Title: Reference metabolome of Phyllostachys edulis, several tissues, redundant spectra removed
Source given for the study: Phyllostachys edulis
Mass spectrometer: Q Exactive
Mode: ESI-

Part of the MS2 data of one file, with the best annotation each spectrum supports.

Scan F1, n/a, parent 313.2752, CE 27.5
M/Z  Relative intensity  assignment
59.0140  2  C2H3O2-
85.0291  1  C4H5O2-
185.0074  1
253.2166  1
267.2701  4  C18H35O- (CH2O2 lost)
295.2645  1  C19H35O2- (H2O lost)
298.0481  1
311.2589  1
313.2751  100  C19H37O3- precursor
Annotation: Ion formula C19H37O3-; adduct and structure open. Likely class: Fatty Acyls. Confidence 1.00.

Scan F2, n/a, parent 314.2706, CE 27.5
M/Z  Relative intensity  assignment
59.0139  5  C2H3O2-
96.9602  1
107.0498  1  C7H7O-
169.8692  1
218.9497  1
219.2142  1
268.2649  3  C17H34NO- (CH2O2 lost)
270.2454  2  C16H32NO2- (C2H4O lost)
300.0283  1
314.2704  100  C18H36NO3- precursor
Annotation: Ion formula C18H36NO3-; adduct and structure open. Confidence 0.98.

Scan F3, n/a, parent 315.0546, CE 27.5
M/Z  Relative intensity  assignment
87.0089  11  C3H3O3-
96.0459  4
108.0218  11  C6H4O2-•
109.0297  6  C6H5O2-
120.9967  100  C3H5O3S- (C10H10O4 lost)
130.0875  14
134.0376  39  C8H6O2-•
143.1191  10
149.0611  22  C9H9O2- (C4H6O5S lost)
152.0115  7
153.0196  5  C7H5O4- (C6H10O3S lost)
178.0273  3
183.0487  43  C9H11O2S- (C4H4O5 lost)
193.0510  19  C10H9O4- (C3H6O3S lost)
227.0388  39  C10H11O4S- (C3H4O3 lost)
227.0928  4  C11H15O5- (C2O2S lost)
253.1193  7
269.1147  6
271.0647  7  C12H15O5S- (CO2 lost)
297.1100  4
315.0551  9  C13H15O7S- precursor
Annotation: Likely formula C13H16O7S ([M-H]-, ion C13H15O7S-). Confidence 0.96.
